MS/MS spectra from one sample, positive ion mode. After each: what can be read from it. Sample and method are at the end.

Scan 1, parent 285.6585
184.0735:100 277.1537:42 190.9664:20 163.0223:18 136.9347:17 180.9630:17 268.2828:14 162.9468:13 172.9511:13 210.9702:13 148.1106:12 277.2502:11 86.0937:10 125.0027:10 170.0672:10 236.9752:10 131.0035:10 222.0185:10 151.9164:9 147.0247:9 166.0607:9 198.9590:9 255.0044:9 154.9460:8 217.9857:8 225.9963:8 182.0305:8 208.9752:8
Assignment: No confident match or formula. Eluted at 434 s.

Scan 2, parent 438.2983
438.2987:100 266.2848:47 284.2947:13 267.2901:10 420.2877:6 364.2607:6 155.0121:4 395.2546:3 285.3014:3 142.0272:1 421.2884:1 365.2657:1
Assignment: [M+H]+ of LPE O-16:1, C21H44NO6P. Eluted at 446 s.
Peak formulas, by exact mass: 266.2848 = C18H36N+ | 284.2947 = C18H38NO+ | 364.2607 = C18H39NO4P+ loss of C3H6O2 | 420.2877 = C21H43NO5P+ loss of H2O | 438.2987 = C21H45NO6P+ precursor

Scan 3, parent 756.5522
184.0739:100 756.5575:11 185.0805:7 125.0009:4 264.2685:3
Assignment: Fragments are those of a phosphatidylcholine. Mass fits PC 34:3, C42H78NO8P, as [M+H]+. Eluted at 595 s.
Peak formulas, by exact mass: 125.0009 = C2H6O4P+ | 184.0739 = C5H15NO4P+ | 185.0805 = C9H13O4+ | 756.5575 = C42H79NO8P+ precursor

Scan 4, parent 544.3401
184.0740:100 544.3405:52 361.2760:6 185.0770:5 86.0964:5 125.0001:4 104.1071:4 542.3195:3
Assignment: Level 3: LPC 20:4 | C28H50NO7P | [M+H]+. Eluted at 411 s.
Peak formulas, by exact mass: 86.0964 = C5H12N+ | 104.1071 = C5H14NO+ | 125.0001 = C2H6O4P+ | 184.0740 = C5H15NO4P+ | 361.2760 = C23H37O3+ | 544.3405 = C28H51NO7P+ precursor

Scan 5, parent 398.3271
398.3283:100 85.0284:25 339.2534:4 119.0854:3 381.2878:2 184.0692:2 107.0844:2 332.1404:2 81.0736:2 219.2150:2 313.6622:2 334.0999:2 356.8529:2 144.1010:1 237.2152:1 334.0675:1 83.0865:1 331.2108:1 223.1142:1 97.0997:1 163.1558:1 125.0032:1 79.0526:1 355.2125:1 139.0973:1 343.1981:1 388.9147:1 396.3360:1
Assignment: [M+H]+ of CAR 16:1, C23H43NO4 (rule-based lipid annotation). Eluted at 424 s.
Peak formulas, by exact mass: 83.0865 = C6H11+ | 85.0284 = C4H5O2+ | 119.0854 = C9H11+ | 339.2534 = C20H35O4+ loss of C3H9N | 398.3283 = C23H44NO4+ precursor

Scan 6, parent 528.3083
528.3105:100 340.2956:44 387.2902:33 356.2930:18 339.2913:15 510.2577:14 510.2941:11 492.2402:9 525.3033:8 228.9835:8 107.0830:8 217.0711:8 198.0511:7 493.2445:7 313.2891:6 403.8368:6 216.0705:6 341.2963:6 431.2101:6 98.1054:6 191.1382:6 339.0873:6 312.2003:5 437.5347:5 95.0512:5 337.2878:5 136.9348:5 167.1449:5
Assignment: lysophosphatidylethanolamine; LPE 22:5; C27H46NO7P; [M+H]+. Eluted at 429 s.
Peak formulas, by exact mass: 313.2891 = C23H37+ | 337.2878 = C18H42O3P+ | 339.2913 = C21H39O3+ | 387.2902 = C25H39O3+ | 528.3105 = C27H47NO7P+ precursor

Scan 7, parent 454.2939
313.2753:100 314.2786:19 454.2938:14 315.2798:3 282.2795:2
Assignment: lysophosphatidylethanolamine; LPE 16:0; C21H44NO7P; [M+H]+. Eluted at 423 s.
Peak formulas, by exact mass: 313.2753 = C19H37O3+ | 454.2938 = C21H45NO7P+ precursor

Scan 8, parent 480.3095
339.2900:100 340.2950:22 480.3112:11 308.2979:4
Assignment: Level 3: LPE 18:1 | C23H46NO7P | [M+H]+. Eluted at 434 s.
Peak formulas, by exact mass: 339.2900 = C21H39O3+ | 480.3112 = C23H47NO7P+ precursor

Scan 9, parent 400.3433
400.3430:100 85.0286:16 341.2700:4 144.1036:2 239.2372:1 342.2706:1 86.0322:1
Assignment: [M+H]+ of CAR 16:0, C23H45NO4 (rule-based lipid annotation). Eluted at 462 s.
Peak formulas, by exact mass: 85.0286 = C4H5O2+ | 239.2372 = C16H31O+ | 341.2700 = C20H37O4+ loss of C3H9N | 400.3430 = C23H46NO4+ precursor

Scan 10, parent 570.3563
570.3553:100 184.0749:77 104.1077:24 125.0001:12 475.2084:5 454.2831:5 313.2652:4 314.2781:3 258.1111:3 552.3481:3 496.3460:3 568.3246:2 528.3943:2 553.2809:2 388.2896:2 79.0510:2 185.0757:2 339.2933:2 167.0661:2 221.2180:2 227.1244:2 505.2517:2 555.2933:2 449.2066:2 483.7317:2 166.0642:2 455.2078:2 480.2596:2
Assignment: LPC 22:5, C30H52NO7P, [M+H]+; lysophosphatidylcholine by its class-specific fragments. Eluted at 433 s.
Peak formulas, by exact mass: 104.1077 = C5H14NO+ | 125.0001 = C2H6O4P+ | 258.1111 = C8H21NO6P+ | 552.3481 = C30H51NO6P+ loss of H2O | 570.3553 = C30H53NO7P+ precursor

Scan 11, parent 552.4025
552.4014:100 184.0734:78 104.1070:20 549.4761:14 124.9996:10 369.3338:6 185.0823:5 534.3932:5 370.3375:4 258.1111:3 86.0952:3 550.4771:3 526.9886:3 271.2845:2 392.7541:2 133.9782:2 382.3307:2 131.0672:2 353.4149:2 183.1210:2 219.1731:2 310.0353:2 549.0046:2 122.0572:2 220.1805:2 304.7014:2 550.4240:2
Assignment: LPC 20:0, C28H58NO7P, [M+H]+; lysophosphatidylcholine by its class-specific fragments. Eluted at 550 s.
Peak formulas, by exact mass: 104.1070 = C5H14NO+ | 124.9996 = C2H6O4P+ | 184.0734 = C5H15NO4P+ | 185.0823 = C9H13O4+ | 258.1111 = C8H21NO6P+ | 534.3932 = C28H57NO6P+ loss of H2O | 552.4014 = C28H59NO7P+ precursor

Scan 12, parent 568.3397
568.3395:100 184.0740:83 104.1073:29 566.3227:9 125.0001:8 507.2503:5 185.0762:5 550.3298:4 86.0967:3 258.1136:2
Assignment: lysophosphatidylcholine; LPC 22:6; C30H50NO7P; [M+H]+. Eluted at 418 s.
Peak formulas, by exact mass: 104.1073 = C5H14NO+ | 125.0001 = C2H6O4P+ | 184.0740 = C5H15NO4P+ | 550.3298 = C30H49NO6P+ loss of H2O | 568.3395 = C30H51NO7P+ precursor

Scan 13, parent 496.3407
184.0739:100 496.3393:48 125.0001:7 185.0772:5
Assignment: Ion formula C24H51NO7P+; adduct and structure open. Eluted at 423 s.
Peak formulas, by exact mass: 125.0001 = C2H6O4P+ | 184.0739 = C5H15NO4P+ | 496.3393 = C24H51NO7P+ precursor

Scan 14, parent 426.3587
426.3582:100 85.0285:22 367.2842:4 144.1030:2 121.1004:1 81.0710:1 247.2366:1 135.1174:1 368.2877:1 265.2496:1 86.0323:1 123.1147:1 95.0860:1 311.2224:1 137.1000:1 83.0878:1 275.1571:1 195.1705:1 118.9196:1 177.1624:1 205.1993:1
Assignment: CAR 18:1, C25H47NO4, [M+H]+; acylcarnitine by its class-specific fragments. Eluted at 474 s.
Peak formulas, by exact mass: 81.0710 = C6H9+ | 85.0285 = C4H5O2+ | 135.1174 = C10H15+ | 144.1030 = C7H14NO2+ | 367.2842 = C22H39O4+ loss of C3H9N | 426.3582 = C25H48NO4+ precursor

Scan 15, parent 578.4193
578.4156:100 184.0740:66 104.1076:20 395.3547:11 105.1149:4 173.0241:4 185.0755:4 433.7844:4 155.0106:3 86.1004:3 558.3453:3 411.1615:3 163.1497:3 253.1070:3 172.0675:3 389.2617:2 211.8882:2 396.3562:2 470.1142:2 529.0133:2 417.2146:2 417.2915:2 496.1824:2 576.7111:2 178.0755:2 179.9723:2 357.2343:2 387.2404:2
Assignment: Fragments are those of a lysophosphatidylcholine. Mass fits LPC 22:1, C30H60NO7P, as [M+H]+. Double-bond position and branching are not determined. Eluted at 564 s.
Peak formulas, by exact mass: 104.1076 = C5H14NO+ | 155.0106 = C3H8O5P+ | 184.0740 = C5H15NO4P+ | 395.3547 = C25H47O3+ | 578.4156 = C30H61NO7P+ precursor

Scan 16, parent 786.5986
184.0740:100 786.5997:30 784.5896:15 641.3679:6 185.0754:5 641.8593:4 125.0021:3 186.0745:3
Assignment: [M+H]+ of PC 36:2, C44H84NO8P (rule-based lipid annotation). Eluted at 519 s.
Peak formulas, by exact mass: 184.0740 = C5H15NO4P+ | 786.5997 = C44H85NO8P+ precursor

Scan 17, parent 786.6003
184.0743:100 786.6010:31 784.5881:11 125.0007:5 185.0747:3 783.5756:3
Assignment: Lipid: PC 36:2 (C44H84NO8P, [M+H]+). Eluted at 577 s.
Peak formulas, by exact mass: 125.0007 = C2H6O4P+ | 184.0743 = C5H15NO4P+ | 786.6010 = C44H85NO8P+ precursor

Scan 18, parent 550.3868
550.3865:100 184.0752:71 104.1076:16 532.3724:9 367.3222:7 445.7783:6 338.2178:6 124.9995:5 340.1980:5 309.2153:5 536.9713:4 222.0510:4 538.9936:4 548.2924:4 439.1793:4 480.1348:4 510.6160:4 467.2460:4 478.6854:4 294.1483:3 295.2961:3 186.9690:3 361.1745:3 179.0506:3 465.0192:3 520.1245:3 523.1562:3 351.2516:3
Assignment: Lipid: LPC 20:1 (C28H56NO7P, [M+H]+). Eluted at 509 s.
Peak formulas, by exact mass: 104.1076 = C5H14NO+ | 124.9995 = C2H6O4P+ | 184.0752 = C12H10NO+ | 294.1483 = C12H25NO5P+ | 367.3222 = C23H43O3+ | 550.3865 = C28H57NO7P+ precursor

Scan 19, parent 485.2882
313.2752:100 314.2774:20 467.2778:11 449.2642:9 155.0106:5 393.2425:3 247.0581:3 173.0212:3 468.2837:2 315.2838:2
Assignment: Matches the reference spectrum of LPG 16:0: C22H45O9P, ion [M+H]+. Eluted at 452 s.
Peak formulas, by exact mass: 155.0106 = C3H8O5P+ | 173.0212 = C3H10O6P+ | 247.0581 = C6H16O8P+ | 313.2752 = C19H37O3+ | 393.2425 = C19H38O6P+ loss of C3H8O3

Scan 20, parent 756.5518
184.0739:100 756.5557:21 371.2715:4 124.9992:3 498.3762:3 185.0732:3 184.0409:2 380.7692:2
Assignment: Lipid: PC 34:3 (C42H78NO8P, [M+H]+). Eluted at 553 s.
Peak formulas, by exact mass: 184.0739 = C5H15NO4P+ | 756.5557 = C42H79NO8P+ precursor

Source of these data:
Species: Mus musculus
Mass spectrometer: maXis
Study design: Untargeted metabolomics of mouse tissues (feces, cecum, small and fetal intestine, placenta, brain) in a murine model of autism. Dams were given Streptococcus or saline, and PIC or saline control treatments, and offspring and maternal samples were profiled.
Run details: material: fetal intestine; treatment: control with PIC
Data set: CalTech murine model autism study
